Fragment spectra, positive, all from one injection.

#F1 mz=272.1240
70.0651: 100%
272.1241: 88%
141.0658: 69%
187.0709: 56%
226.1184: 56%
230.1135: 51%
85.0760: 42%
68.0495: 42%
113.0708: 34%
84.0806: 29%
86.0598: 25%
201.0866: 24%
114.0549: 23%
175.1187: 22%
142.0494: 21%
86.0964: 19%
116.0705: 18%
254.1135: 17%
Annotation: The ion is C11H18N3O5+. RT 80 s.
Peak assignments: 272.1241: C11H18N3O5+ (precursor) | 254.1135: C11H16N3O4+ loss of H2O | 230.1135: C9H16N3O4+ loss of C2H2O | 226.1184: C10H16N3O3+ loss of CH2O2 | 201.0866: C8H13N2O4+ loss of C3H5NO | 187.0709: C7H11N2O4+ loss of C4H7NO | 142.0494: C6H8NO3+ | 141.0658: C6H9N2O2+ | 116.0705: C5H10NO2+ | 114.0549: C5H8NO2+ | 113.0708: C5H9N2O+ | 86.0964: C5H12N+ | 86.0598: C4H8NO+ | 85.0760: C4H9N2+ | 84.0806: C5H10N+ | 70.0651: C4H8N+ | 68.0495: C4H6N+

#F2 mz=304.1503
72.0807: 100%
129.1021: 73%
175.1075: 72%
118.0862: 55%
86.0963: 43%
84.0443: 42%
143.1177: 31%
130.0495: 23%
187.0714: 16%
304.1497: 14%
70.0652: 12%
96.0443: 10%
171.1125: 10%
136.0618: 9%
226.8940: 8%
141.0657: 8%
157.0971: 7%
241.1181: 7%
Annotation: Ion C12H22N3O6+, likely [M+H]+ of C12H21N3O6; structure open. Class: Carboxylic acids and derivatives. RT 79 s.
Ranked candidates for C12H21N3O6 [M+H]+: CC(C)C(NC(=O)CNC(=O)CCC(N)C(=O)O)C(=O)O (in silico) 18% | Glu-Gly-Val, CC(C)C(NC(=O)CNC(=O)C(N)CCC(=O)O)C(=O)O 5% | not listed 77%
Peak assignments: 304.1497: C12H22N3O6+ (precursor) | 241.1181: C11H17N2O4+ loss of CH5NO2 | 187.0714: C7H11N2O4+ | 175.1075: C7H15N2O3+ | 171.1125: C8H15N2O2+ | 157.0971: C7H13N2O2+ | 143.1177: C7H15N2O+ | 141.0657: C6H9N2O2+ | 130.0495: C5H8NO3+ | 129.1021: C6H13N2O+ | 118.0862: C5H12NO2+ | 96.0443: C5H6NO+ | 86.0963: C5H12N+ | 84.0443: C4H6NO+ | 72.0807: C4H10N+ | 70.0652: C4H8N+

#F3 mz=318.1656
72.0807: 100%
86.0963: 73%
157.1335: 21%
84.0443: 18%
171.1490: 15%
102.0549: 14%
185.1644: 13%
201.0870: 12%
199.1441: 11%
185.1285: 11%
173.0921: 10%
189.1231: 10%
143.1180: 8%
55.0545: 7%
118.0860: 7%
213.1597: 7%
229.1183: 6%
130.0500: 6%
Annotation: Ion C13H24N3O6+, likely [M+H]+ of C13H23N3O6; structure open. RT 84 s.
Ranked candidates for C13H23N3O6 [M+H]+: Ala-Val-Glu, CC(N)C(=O)NC(C(=O)NC(CCC(=O)O)C(=O)O)C(C)C 9% | Val-Ala-Glu, CC(NC(=O)C(N)C(C)C)C(=O)NC(CCC(=O)O)C(=O)O 7% | Gly-Ile-Glu, CCC(C)C(NC(=O)CN)C(=O)NC(CCC(=O)O)C(=O)O 3% | not listed 81%
Peak assignments: 229.1183: C10H17N2O4+ loss of C3H7NO2 | 213.1597: C11H21N2O2+ | 201.0870: C8H13N2O4+ | 199.1441: C10H19N2O2+ | 189.1231: C8H17N2O3+ | 185.1644: C10H21N2O+ | 185.1285: C9H17N2O2+ | 173.0921: C7H13N2O3+ | 171.1490: C9H19N2O+ | 157.1335: C8H17N2O+ | 143.1180: C7H15N2O+ | 130.0500: C5H8NO3+ | 118.0860: C5H12NO2+ | 102.0549: C4H8NO2+ | 86.0963: C5H12N+ | 84.0443: C4H6NO+ | 72.0807: C4H10N+ | 55.0545: C4H7+

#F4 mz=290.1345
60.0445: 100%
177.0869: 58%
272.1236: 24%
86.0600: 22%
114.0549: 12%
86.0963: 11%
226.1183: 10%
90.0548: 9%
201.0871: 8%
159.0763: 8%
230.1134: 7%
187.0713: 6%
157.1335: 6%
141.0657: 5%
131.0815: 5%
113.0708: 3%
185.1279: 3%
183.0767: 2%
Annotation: Ion C11H20N3O6+, likely [M+H]+ of C11H19N3O6; structure open. Class: Polypeptides. RT 78 s.
Ranked candidates for C11H19N3O6 [M+H]+: CC(=O)NC(C)C(=O)NC(CO)C(=O)NC(C)C(=O)O (in silico) 22% | not listed 78%
Peak assignments: 272.1236: C11H18N3O5+ loss of H2O | 230.1134: C9H16N3O4+ loss of C2H4O2 | 226.1183: C10H16N3O3+ loss of CH2O2 + H2O | 201.0871: C8H13N2O4+ loss of C3H7NO2 | 187.0713: C7H11N2O4+ | 177.0869: C6H13N2O4+ | 159.0763: C6H11N2O3+ | 157.1335: C8H17N2O+ | 141.0657: C6H9N2O2+ | 131.0815: C5H11N2O2+ | 114.0549: C5H8NO2+ | 90.0548: C3H8NO2+ | 86.0963: C5H12N+ | 86.0600: C4H8NO+ | 60.0445: C2H6NO+

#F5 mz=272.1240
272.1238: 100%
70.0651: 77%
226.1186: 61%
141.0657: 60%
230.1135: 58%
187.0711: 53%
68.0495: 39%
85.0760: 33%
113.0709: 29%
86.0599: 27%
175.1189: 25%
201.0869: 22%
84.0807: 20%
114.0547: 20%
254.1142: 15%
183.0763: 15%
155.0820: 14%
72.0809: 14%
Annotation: The ion is C11H18N3O5+. RT 76 s.
Peak assignments: 272.1238: C11H18N3O5+ (precursor) | 254.1142: C11H16N3O4+ loss of H2O | 230.1135: C9H16N3O4+ loss of C2H2O | 226.1186: C10H16N3O3+ loss of CH2O2 | 201.0869: C8H13N2O4+ loss of C3H5NO | 187.0711: C7H11N2O4+ loss of C4H7NO | 183.0763: C8H11N2O3+ loss of C3H7NO2 | 155.0820: C7H11N2O2+ | 141.0657: C6H9N2O2+ | 114.0547: C5H8NO2+ | 113.0709: C5H9N2O+ | 86.0599: C4H8NO+ | 85.0760: C4H9N2+ | 84.0807: C5H10N+ | 72.0809: C4H10N+ | 70.0651: C4H8N+ | 68.0495: C4H6N+

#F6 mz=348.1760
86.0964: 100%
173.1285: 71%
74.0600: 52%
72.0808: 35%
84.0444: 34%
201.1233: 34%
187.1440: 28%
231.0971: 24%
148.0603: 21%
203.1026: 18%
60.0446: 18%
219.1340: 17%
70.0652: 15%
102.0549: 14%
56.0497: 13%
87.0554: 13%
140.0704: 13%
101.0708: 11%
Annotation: Ion C14H26N3O7+, likely [M+H]+ of C14H25N3O7; structure open. RT 84 s.
Peak assignments: 231.0971: C9H15N2O5+ | 219.1340: C9H19N2O4+ | 203.1026: C8H15N2O4+ | 201.1233: C9H17N2O3+ | 187.1440: C9H19N2O2+ | 173.1285: C8H17N2O2+ | 148.0603: C5H10NO4+ | 140.0704: C7H10NO2+ | 102.0549: C4H8NO2+ | 101.0708: C4H9N2O+ | 87.0554: C3H7N2O+ | 86.0964: C5H12N+ | 84.0444: C4H6NO+ | 74.0600: C3H8NO+ | 72.0808: C4H10N+ | 70.0652: C4H8N+ | 60.0446: C2H6NO+ | 56.0497: C3H6N+

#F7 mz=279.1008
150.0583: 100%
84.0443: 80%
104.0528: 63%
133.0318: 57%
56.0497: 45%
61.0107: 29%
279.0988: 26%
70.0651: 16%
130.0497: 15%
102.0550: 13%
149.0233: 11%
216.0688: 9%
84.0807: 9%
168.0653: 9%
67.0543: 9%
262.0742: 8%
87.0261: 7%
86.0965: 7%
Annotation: [M+H]+ of C10H18N2O5S. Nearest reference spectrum gamma-Glutamylmethionine, S(C)CCC(NC(=O)CCC(N)C(=O)O)C(=O)O; the fit is partial, so an isomer is as likely. Class: Carboxylic acids and derivatives. RT 87 s.
Peak assignments: 279.0988: C10H19N2O5S+ (precursor) | 262.0742: C10H16NO5S+ loss of NH3 | 216.0688: C9H14NO3S+ loss of CH5NO2 | 168.0653: C8H10NO3+ | 150.0583: C5H12NO2S+ | 133.0318: C5H9O2S+ | 130.0497: C5H8NO3+ | 104.0528: C4H10NS+ | 102.0550: C4H8NO2+ | 87.0261: C4H7S+ | 84.0443: C4H6NO+ | 61.0107: C2H5S+ | 56.0497: C3H6N+

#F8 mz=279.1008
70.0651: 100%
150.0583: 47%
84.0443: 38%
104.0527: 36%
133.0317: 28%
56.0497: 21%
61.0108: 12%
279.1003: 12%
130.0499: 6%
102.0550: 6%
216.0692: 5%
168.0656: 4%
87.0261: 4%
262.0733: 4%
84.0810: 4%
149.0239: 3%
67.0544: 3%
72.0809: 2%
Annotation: C10H18N2O5S, seen as [M+H]+; assigned to gamma-Glutamylmethionine, CSCCC(NC(=O)CCC(N)C(=O)O)C(=O)O. Class: Carboxylic acids and derivatives. RT 78 s.
Ranked candidates for C10H18N2O5S [M+H]+: gamma-Glutamylmethionine, CSCCC(NC(=O)CCC(N)C(=O)O)C(=O)O 95% | not listed 5%
Peak assignments: 279.1003: C10H19N2O5S+ (precursor) | 216.0692: C9H14NO3S+ loss of CH5NO2 | 168.0656: C8H10NO3+ | 150.0583: C5H12NO2S+ (*NC(CCSC)C(=O)O) | 133.0317: C5H9O2S+ (*C(CCSC)C(=O)O) | 130.0499: C5H8NO3+ (*C(=O)CCC(N)C(=O)O) | 104.0527: C4H10NS+ | 102.0550: C4H8NO2+ (*CCC(N)C(=O)O) | 87.0261: C4H7S+ | 84.0443: C4H6NO+ | 70.0651: C4H8N+ | 61.0108: C2H5S+ | 56.0497: C3H6N+

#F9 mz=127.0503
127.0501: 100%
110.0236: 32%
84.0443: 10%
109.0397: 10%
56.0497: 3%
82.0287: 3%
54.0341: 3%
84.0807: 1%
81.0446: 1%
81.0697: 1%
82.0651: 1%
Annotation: Putatively Thymine (C5H6N2O2, [M+H]+): c1(O)ncc(C)c(O)n1. RT 75 s.
Peak assignments: 127.0501: C5H7N2O2+ (precursor) | 110.0236: C5H4NO2+ loss of NH3 | 109.0397: C5H5N2O+ loss of H2O | 84.0443: C4H6NO+ loss of HNCO | 82.0287: C4H4NO+ loss of CH3NO | 81.0446: C4H5N2+ loss of CH2O2 | 56.0497: C3H6N+ loss of C2HNO2 | 54.0341: C3H4N+ loss of C2H3NO2

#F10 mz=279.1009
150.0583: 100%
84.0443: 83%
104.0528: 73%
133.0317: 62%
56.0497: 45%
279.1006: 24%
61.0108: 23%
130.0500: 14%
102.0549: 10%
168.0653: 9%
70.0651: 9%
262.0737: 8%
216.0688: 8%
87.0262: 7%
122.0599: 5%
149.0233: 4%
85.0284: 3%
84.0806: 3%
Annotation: [M+H]+, C10H18N2O5S, CSCCC(NC(=O)CCC(N)C(=O)O)C(=O)O, gamma-Glutamylmethionine [level 2]. Belongs to Organic acids and derivatives > Carboxylic acids and derivatives. RT 82 s.
Peak assignments: 279.1006: C10H19N2O5S+ (precursor) | 262.0737: C10H16NO5S+ loss of NH3 | 216.0688: C9H14NO3S+ loss of CH5NO2 | 168.0653: C8H10NO3+ | 150.0583: C5H12NO2S+ (*NC(CCSC)C(=O)O) | 133.0317: C5H9O2S+ (*C(CCSC)C(=O)O) | 130.0500: C5H8NO3+ (*C(=O)CCC(N)C(=O)O) | 122.0599: C7H8NO+ | 104.0528: C4H10NS+ | 102.0549: C4H8NO2+ (*CCC(N)C(=O)O) | 87.0262: C4H7S+ | 85.0284: C4H5O2+ | 84.0443: C4H6NO+ | 61.0108: C2H5S+ | 56.0497: C3H6N+

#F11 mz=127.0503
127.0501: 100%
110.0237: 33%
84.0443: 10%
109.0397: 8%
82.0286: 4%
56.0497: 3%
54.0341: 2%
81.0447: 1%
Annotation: [M+H]+, C5H6N2O2, Cc1cnc(O)nc1O, Thymine [level 2]. RT 82 s.
Peak assignments: 127.0501: C5H7N2O2+ (precursor) | 110.0237: C5H4NO2+ loss of NH3 | 109.0397: C5H5N2O+ loss of H2O | 84.0443: C4H6NO+ loss of HNCO | 82.0286: C4H4NO+ loss of CH3NO | 81.0447: C4H5N2+ loss of CH2O2 | 56.0497: C3H6N+ loss of C2HNO2 | 54.0341: C3H4N+ loss of C2H3NO2

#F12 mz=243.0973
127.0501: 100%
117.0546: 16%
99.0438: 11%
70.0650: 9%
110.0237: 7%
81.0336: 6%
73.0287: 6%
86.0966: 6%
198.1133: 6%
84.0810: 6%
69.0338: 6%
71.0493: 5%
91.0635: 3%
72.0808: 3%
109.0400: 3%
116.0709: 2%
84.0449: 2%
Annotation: [M+H]+ of Thymidine (C10H14N2O5); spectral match. Cc1cn(C2CC(O)C(CO)O2)c(=O)[nH]c1=O. RT 80 s.
Peak assignments: 127.0501: C5H7N2O2+ (*n1cc(C)c(=O)[nH]c1=O) | 117.0546: C5H9O3+ (*C1CC(O)C(CO)O1) | 110.0237: C5H4NO2+ | 109.0400: C5H5N2O+ | 99.0438: C5H7O2+ | 84.0449: C4H6NO+ | 81.0336: C5H5O+ | 73.0287: C3H5O2+ | 71.0493: C4H7O+ | 69.0338: C4H5O+

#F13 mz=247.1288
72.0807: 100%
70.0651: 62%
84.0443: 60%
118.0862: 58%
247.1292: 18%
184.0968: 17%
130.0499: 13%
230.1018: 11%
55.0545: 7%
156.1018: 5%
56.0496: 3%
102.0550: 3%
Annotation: Level 3: related to the [M+H]+ ion of gamma-Glutamylleucine, CC(C)CC(NC(=O)CCC(N)C(=O)O)C(=O)O, with -CH2 (-14.0157 Da). Formula C10H18N2O5, [M+H]+. Likely change: one CH2 fewer (demethylated form or lower homolog). The link is tentative. RT 77 s.
Peak assignments: 247.1292: C10H19N2O5+ (precursor) | 230.1018: C10H16NO5+ loss of NH3 | 184.0968: C9H14NO3+ loss of CH5NO2 | 156.1018: C8H14NO2+ loss of C2H5NO3 | 130.0499: C5H8NO3+ | 118.0862: C5H12NO2+ | 102.0550: C4H8NO2+ | 84.0443: C4H6NO+ | 72.0807: C4H10N+ | 56.0496: C3H6N+

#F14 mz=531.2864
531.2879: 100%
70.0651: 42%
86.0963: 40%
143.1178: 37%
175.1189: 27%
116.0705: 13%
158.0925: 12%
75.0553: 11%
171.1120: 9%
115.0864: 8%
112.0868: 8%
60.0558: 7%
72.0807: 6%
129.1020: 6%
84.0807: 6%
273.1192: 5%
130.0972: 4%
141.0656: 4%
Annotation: Best formula C21H38N8O8 as [M+H]+; not identified further. RT 81 s.
Peak assignments: 531.2879: C21H39N8O8+ (precursor) | 273.1192: C10H17N4O5+ | 175.1189: C6H15N4O2+ | 171.1120: C8H15N2O2+ | 158.0925: C6H12N3O2+ | 143.1178: C7H15N2O+ | 141.0656: C6H9N2O2+ | 130.0972: C5H12N3O+ | 129.1020: C6H13N2O+ | 116.0705: C5H10NO2+ | 115.0864: C5H11N2O+ | 112.0868: C5H10N3+ | 86.0963: C5H12N+ | 84.0807: C5H10N+ | 75.0553: C2H7N2O+ | 72.0807: C4H10N+ | 70.0651: C4H8N+

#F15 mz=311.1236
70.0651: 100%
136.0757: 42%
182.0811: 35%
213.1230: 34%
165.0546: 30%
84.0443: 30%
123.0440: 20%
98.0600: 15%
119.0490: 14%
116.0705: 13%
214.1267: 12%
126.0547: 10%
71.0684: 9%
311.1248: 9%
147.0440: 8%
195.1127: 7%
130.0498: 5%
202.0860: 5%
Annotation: C14H18N2O6, seen as [M+H]+; assigned to Glutamyltyrosine, NC(CCC(=O)NC(Cc1ccc(O)cc1)C(=O)O)C(=O)O. Class: Carboxylic acids and derivatives. RT 78 s.
Ranked candidates for C14H18N2O6 [M+H]+: Glutamyltyrosine, NC(CCC(=O)NC(Cc1ccc(O)cc1)C(=O)O)C(=O)O 95% | not listed 5%
Peak assignments: 311.1248: C14H19N2O6+ (precursor) | 213.1230: C10H17N2O3+ loss of C4H2O3 | 202.0860: C12H12NO2+ | 195.1127: C10H15N2O2+ | 182.0811: C9H12NO3+ (*NC(Cc1ccc(O)cc1)C(=O)O) | 165.0546: C9H9O3+ (*C(Cc1ccc(O)cc1)C(=O)O) | 147.0440: C9H7O2+ | 136.0757: C8H10NO+ tyrosine immonium | 130.0498: C5H8NO3+ (*C(=O)CCC(N)C(=O)O) | 126.0547: C6H8NO2+ | 123.0440: C7H7O2+ | 119.0490: C8H7O+ | 116.0705: C5H10NO2+ | 98.0600: C5H8NO+ | 84.0443: C4H6NO+ | 70.0651: C4H8N+

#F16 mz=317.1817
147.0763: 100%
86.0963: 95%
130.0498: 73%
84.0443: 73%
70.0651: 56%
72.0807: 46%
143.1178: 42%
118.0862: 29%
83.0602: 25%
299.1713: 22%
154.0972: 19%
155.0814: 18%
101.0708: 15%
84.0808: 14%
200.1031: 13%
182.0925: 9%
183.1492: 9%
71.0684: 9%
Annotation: Ion C13H25N4O5+, likely [M+H]+ of C13H24N4O5; structure open. RT 80 s.
Ranked candidates for C13H24N4O5 [M+H]+: Gly-Leu-Gln, CC(C)CC(NC(=O)CN)C(=O)NC(CCC(N)=O)C(=O)O 16% | Gly-Ile-Gln, CCC(C)C(NC(=O)CN)C(=O)NC(CCC(N)=O)C(=O)O 12% | not listed 72%
Peak assignments: 299.1713: C13H23N4O4+ loss of H2O | 200.1031: C8H14N3O3+ | 183.1492: C10H19N2O+ | 182.0925: C8H12N3O2+ | 155.0814: C7H11N2O2+ | 154.0972: C7H12N3O+ | 147.0763: C5H11N2O3+ | 143.1178: C7H15N2O+ | 130.0498: C5H8NO3+ | 118.0862: C5H12NO2+ | 101.0708: C4H9N2O+ | 86.0963: C5H12N+ | 84.0808: C5H10N+ | 84.0443: C4H6NO+ | 83.0602: C4H7N2+ | 72.0807: C4H10N+ | 70.0651: C4H8N+

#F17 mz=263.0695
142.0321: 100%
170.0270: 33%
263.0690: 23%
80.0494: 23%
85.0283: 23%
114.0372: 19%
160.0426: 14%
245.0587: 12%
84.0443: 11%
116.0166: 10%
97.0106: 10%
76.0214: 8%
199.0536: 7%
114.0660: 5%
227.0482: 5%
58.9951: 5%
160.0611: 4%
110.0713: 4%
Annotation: The ion is C9H15N2O5S+. Class: Carboxylic acids and derivatives. RT 78 s.
Ranked candidates for C9H16N2O6S [M+H-H2O]+: O=C(O)CCC(O)NC(CS)C(=O)NCC(=O)O (in silico) 16% | not listed 84%
Peak assignments: 263.0690: C9H15N2O5S+ (precursor) | 245.0587: C9H13N2O4S+ loss of H2O | 227.0482: C9H11N2O3S+ loss of 2 H2O | 199.0536: C8H11N2O2S+ loss of CH2O2 + H2O | 170.0270: C7H8NO2S+ loss of C2H7NO3 | 160.0611: C6H10NO4+ | 160.0426: C6H10NO2S+ | 142.0321: C6H8NOS+ | 116.0166: C4H6NOS+ | 114.0372: C5H8NS+ | 97.0106: C5H5S+ | 85.0283: C4H5O2+ | 84.0443: C4H6NO+ | 80.0494: C5H6N+ | 76.0214: C2H6NS+ | 58.9951: C2H3S+

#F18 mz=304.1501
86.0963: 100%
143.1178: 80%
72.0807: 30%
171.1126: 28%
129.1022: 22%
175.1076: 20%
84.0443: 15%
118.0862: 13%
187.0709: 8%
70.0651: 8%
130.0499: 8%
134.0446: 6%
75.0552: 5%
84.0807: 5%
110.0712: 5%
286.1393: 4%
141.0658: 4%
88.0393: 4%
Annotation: Ion C12H22N3O6+, likely [M+H]+ of C12H21N3O6; structure open. RT 83 s.
Ranked candidates for C12H21N3O6 [M+H]+: Gly-Ile-Asp, CCC(C)C(NC(=O)CN)C(=O)NC(CC(=O)O)C(=O)O 25% | Gly-Leu-Asp, CC(C)CC(NC(=O)CN)C(=O)NC(CC(=O)O)C(=O)O 8% | not listed 67%
Peak assignments: 286.1393: C12H20N3O5+ loss of H2O | 187.0709: C7H11N2O4+ | 175.1076: C7H15N2O3+ | 171.1126: C8H15N2O2+ | 143.1178: C7H15N2O+ | 134.0446: C4H8NO4+ | 130.0499: C5H8NO3+ | 129.1022: C6H13N2O+ | 118.0862: C5H12NO2+ | 110.0712: C5H8N3+ | 86.0963: C5H12N+ | 84.0807: C5H10N+ | 84.0443: C4H6NO+ | 75.0552: C2H7N2O+ | 72.0807: C4H10N+ | 70.0651: C4H8N+

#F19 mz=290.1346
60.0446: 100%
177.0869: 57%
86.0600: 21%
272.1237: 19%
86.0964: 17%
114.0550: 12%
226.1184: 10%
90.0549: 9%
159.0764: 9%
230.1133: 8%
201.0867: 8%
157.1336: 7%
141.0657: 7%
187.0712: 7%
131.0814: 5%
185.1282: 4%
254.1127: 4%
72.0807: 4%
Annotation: Ion C11H20N3O6+, likely [M+H]+ of C11H19N3O6; structure open. Class: Polypeptides. RT 75 s.
Ranked candidates for C11H19N3O6 [M+H]+: CC(=O)NC(C)C(=O)NC(CO)C(=O)NC(C)C(=O)O (in silico) 22% | not listed 78%
Peak assignments: 272.1237: C11H18N3O5+ loss of H2O | 230.1133: C9H16N3O4+ loss of C2H4O2 | 226.1184: C10H16N3O3+ loss of CH2O2 + H2O | 201.0867: C8H13N2O4+ loss of C3H7NO2 | 187.0712: C7H11N2O4+ | 185.1282: C9H17N2O2+ | 177.0869: C6H13N2O4+ | 159.0764: C6H11N2O3+ | 157.1336: C8H17N2O+ | 141.0657: C6H9N2O2+ | 131.0814: C5H11N2O2+ | 114.0550: C5H8NO2+ | 90.0549: C3H8NO2+ | 86.0964: C5H12N+ | 86.0600: C4H8NO+ | 60.0446: C2H6NO+

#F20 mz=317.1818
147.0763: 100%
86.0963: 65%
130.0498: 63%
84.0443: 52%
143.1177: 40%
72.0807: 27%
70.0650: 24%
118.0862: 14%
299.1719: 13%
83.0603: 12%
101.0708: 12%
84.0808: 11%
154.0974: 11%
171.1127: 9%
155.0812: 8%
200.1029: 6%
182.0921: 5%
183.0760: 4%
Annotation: Ion C13H25N4O5+, likely [M+H]+ of C13H24N4O5; structure open. RT 77 s.
Ranked candidates for C13H24N4O5 [M+H]+: Gly-Leu-Gln, CC(C)CC(NC(=O)CN)C(=O)NC(CCC(N)=O)C(=O)O 17% | Gly-Ile-Gln, CCC(C)C(NC(=O)CN)C(=O)NC(CCC(N)=O)C(=O)O 12% | not listed 71%
Peak assignments: 299.1719: C13H23N4O4+ loss of H2O | 200.1029: C8H14N3O3+ | 183.0760: C8H11N2O3+ | 182.0921: C8H12N3O2+ | 171.1127: C8H15N2O2+ | 155.0812: C7H11N2O2+ | 154.0974: C7H12N3O+ | 147.0763: C5H11N2O3+ | 143.1177: C7H15N2O+ | 130.0498: C5H8NO3+ | 118.0862: C5H12NO2+ | 101.0708: C4H9N2O+ | 86.0963: C5H12N+ | 84.0808: C5H10N+ | 84.0443: C4H6NO+ | 83.0603: C4H7N2+ | 72.0807: C4H10N+ | 70.0650: C4H8N+

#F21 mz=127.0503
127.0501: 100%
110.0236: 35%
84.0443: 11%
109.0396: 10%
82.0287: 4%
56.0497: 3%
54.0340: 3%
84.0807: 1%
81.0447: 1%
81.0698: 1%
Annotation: Level 2: Thymine | C5H6N2O2 | [M+H]+ | Cc1cnc(O)nc1O Isomers are not excluded. RT 78 s.
Peak assignments: 127.0501: C5H7N2O2+ (precursor) | 110.0236: C5H4NO2+ loss of NH3 | 109.0396: C5H5N2O+ loss of H2O | 84.0443: C4H6NO+ loss of HNCO | 82.0287: C4H4NO+ loss of CH3NO | 81.0447: C4H5N2+ loss of CH2O2 | 56.0497: C3H6N+ loss of C2HNO2 | 54.0340: C3H4N+ loss of C2H3NO2

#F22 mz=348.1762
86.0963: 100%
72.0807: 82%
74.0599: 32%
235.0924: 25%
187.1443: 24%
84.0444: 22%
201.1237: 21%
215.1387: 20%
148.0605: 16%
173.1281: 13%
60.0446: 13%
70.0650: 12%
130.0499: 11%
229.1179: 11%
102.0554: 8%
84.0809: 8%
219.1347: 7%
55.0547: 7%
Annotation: Ion C14H26N3O7+, likely [M+H]+ of C14H25N3O7; structure open. RT 79 s.
Ranked candidates for C14H25N3O7 [M+H]+: Ile-Thr-Asp, CCC(C)C(N)C(=O)NC(C(=O)NC(CC(=O)O)C(=O)O)C(C)O 10% | Leu-Thr-Asp, CC(C)CC(N)C(=O)NC(C(=O)NC(CC(=O)O)C(=O)O)C(C)O 7% | not listed 83%
Peak assignments: 235.0924: C8H15N2O6+ | 229.1179: C10H17N2O4+ | 219.1347: C9H19N2O4+ | 215.1387: C10H19N2O3+ | 201.1237: C9H17N2O3+ | 187.1443: C9H19N2O2+ | 173.1281: C8H17N2O2+ | 148.0605: C5H10NO4+ | 130.0499: C5H8NO3+ | 102.0554: C4H8NO2+ | 86.0963: C5H12N+ | 84.0809: C5H10N+ | 84.0444: C4H6NO+ | 74.0599: C3H8NO+ | 72.0807: C4H10N+ | 70.0650: C4H8N+ | 60.0446: C2H6NO+ | 55.0547: C4H7+

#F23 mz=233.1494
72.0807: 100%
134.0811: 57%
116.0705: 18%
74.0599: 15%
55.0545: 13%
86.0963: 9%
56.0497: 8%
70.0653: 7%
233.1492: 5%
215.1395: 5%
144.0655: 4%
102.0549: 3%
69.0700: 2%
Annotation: Ion C10H21N2O4+, likely [M+H]+ of C10H20N2O4; structure open. Class: Carboxylic acids and derivatives. RT 86 s.
Ranked candidates for C10H20N2O4 [M+H]+: COC(=O)C(NC(=O)C(N)C(C)C)C(C)O (in silico) 20% | not listed 80%
Peak assignments: 233.1492: C10H21N2O4+ (precursor) | 215.1395: C10H19N2O3+ loss of H2O | 144.0655: C6H10NO3+ loss of C4H11NO | 134.0811: C5H12NO3+ loss of C5H9NO | 116.0705: C5H10NO2+ | 86.0963: C5H12N+ | 74.0599: C3H8NO+ | 72.0807: C4H10N+ | 70.0653: C4H8N+ | 56.0497: C3H6N+ | 55.0545: C4H7+

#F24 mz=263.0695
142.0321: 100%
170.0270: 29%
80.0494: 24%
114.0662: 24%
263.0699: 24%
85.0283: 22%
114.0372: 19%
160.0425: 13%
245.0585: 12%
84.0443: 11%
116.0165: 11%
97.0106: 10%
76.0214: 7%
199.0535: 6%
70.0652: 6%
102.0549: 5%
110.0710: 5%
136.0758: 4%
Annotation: The ion is C9H15N2O5S+. Class: Carboxylic acids and derivatives. RT 82 s.
Ranked candidates for C9H16N2O6S [M+H-H2O]+: O=C(O)CCC(O)NC(CS)C(=O)NCC(=O)O (in silico) 16% | not listed 84%
Peak assignments: 263.0699: C9H15N2O5S+ (precursor) | 245.0585: C9H13N2O4S+ loss of H2O | 199.0535: C8H11N2O2S+ loss of CH2O2 + H2O | 170.0270: C7H8NO2S+ loss of C2H7NO3 | 160.0425: C6H10NO2S+ | 142.0321: C6H8NOS+ | 136.0758: C8H10NO+ | 116.0165: C4H6NOS+ | 114.0372: C5H8NS+ | 102.0549: C4H8NO2+ | 97.0106: C5H5S+ | 85.0283: C4H5O2+ | 84.0443: C4H6NO+ | 80.0494: C5H6N+ | 76.0214: C2H6NS+ | 70.0652: C4H8N+

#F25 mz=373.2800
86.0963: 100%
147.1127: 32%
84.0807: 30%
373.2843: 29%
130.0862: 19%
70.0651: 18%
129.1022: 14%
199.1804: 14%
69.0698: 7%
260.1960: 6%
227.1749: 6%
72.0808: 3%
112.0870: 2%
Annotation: Neutral formula C18H36N4O4 ([M+H]+); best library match isoleucylisoleucyllysine, SMILES CC(CC)C(N)C(=O)NC(C(=O)NC(CCCCN)C(=O)O)C(C)CC. Regioisomers cannot be ruled out by MS2. Compound class: Organic Polymers / Polypeptides. RT 81 s.
Peak assignments: 373.2843: C18H37N4O4+ (precursor) | 260.1960: C12H26N3O3+ | 227.1749: C12H23N2O2+ | 199.1804: C11H23N2O+ | 147.1127: C6H15N2O2+ | 130.0862: C6H12NO2+ | 129.1022: C6H13N2O+ | 86.0963: C5H12N+ | 84.0807: C5H10N+ | 72.0808: C4H10N+ | 70.0651: C4H8N+

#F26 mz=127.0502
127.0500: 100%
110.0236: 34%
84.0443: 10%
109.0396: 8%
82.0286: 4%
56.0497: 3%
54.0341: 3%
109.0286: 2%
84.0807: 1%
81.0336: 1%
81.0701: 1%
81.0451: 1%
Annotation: C5H6N2O2, seen as [M+H]+. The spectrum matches Thymine, Cc1cnc(O)nc1O (MSI level 2). No standard was run, so an isomer is possible. Belongs to Organoheterocyclic compounds > Diazines. RT 86 s.
Peak assignments: 127.0500: C5H7N2O2+ (precursor) | 110.0236: C5H4NO2+ loss of NH3 | 109.0396: C5H5N2O+ loss of H2O | 84.0443: C4H6NO+ loss of HNCO | 82.0286: C4H4NO+ loss of CH3NO | 81.0451: C4H5N2+ loss of CH2O2 | 56.0497: C3H6N+ loss of C2HNO2 | 54.0341: C3H4N+ loss of C2H3NO2

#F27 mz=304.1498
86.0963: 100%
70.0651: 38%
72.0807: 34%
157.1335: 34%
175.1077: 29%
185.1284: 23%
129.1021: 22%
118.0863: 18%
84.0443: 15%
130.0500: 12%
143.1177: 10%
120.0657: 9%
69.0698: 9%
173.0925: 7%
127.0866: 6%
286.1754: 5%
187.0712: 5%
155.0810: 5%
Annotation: Ion C12H22N3O6+, likely [M+H]+ of C12H21N3O6; structure open. RT 87 s.
Peak assignments: 187.0712: C7H11N2O4+ | 185.1284: C9H17N2O2+ | 175.1077: C7H15N2O3+ | 173.0925: C7H13N2O3+ | 157.1335: C8H17N2O+ | 155.0810: C7H11N2O2+ | 143.1177: C7H15N2O+ | 130.0500: C5H8NO3+ | 129.1021: C6H13N2O+ | 127.0866: C6H11N2O+ | 120.0657: C4H10NO3+ | 118.0863: C5H12NO2+ | 86.0963: C5H12N+ | 84.0443: C4H6NO+ | 72.0807: C4H10N+ | 70.0651: C4H8N+ | 69.0698: C5H9+

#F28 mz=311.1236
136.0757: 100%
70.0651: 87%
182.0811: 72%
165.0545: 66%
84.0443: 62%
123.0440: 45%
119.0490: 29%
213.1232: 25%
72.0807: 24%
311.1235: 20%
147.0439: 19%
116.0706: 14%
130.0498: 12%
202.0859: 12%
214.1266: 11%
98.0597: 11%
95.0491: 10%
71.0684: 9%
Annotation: C14H18N2O6, [M+H]+: Glutamyltyrosine or an isomer (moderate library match). NC(CCC(=O)NC(Cc1ccc(O)cc1)C(=O)O)C(=O)O. Class: Organic acids and derivatives > Carboxylic acids and derivatives. RT 85 s.
Peak assignments: 311.1235: C14H19N2O6+ (precursor) | 202.0859: C12H12NO2+ | 182.0811: C9H12NO3+ | 165.0545: C9H9O3+ | 147.0439: C9H7O2+ | 136.0757: C8H10NO+ | 130.0498: C5H8NO3+ | 123.0440: C7H7O2+ | 119.0490: C8H7O+ | 95.0491: C6H7O+ | 84.0443: C4H6NO+

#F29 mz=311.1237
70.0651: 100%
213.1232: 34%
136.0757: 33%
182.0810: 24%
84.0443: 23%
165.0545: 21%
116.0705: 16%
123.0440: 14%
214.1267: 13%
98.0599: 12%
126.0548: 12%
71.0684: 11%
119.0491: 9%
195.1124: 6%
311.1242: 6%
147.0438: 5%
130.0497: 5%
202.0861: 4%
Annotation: C14H18N2O6, seen as [M+H]+; assigned to Glutamyltyrosine, NC(CCC(=O)NC(Cc1ccc(O)cc1)C(=O)O)C(=O)O. RT 74 s.
Ranked candidates for C14H18N2O6 [M+H]+: Glutamyltyrosine, NC(CCC(=O)NC(Cc1ccc(O)cc1)C(=O)O)C(=O)O 95% | not listed 5%
Peak assignments: 311.1242: C14H19N2O6+ (precursor) | 213.1232: C10H17N2O3+ loss of C4H2O3 | 202.0861: C12H12NO2+ | 195.1124: C10H15N2O2+ | 182.0810: C9H12NO3+ (*NC(Cc1ccc(O)cc1)C(=O)O) | 165.0545: C9H9O3+ (*C(Cc1ccc(O)cc1)C(=O)O) | 147.0438: C9H7O2+ | 136.0757: C8H10NO+ tyrosine immonium | 130.0497: C5H8NO3+ (*C(=O)CCC(N)C(=O)O) | 126.0548: C6H8NO2+ | 123.0440: C7H7O2+ | 119.0491: C8H7O+ | 116.0705: C5H10NO2+ | 98.0599: C5H8NO+ | 84.0443: C4H6NO+ | 70.0651: C4H8N+

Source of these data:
Species: Mus musculus
Acquired on: Q Exactive
Sample metadata: extract: 70% methanol; material: cecum
Study: BAAT knockout mouse metabolome
Tags: Mouse, bile acid, BAAT
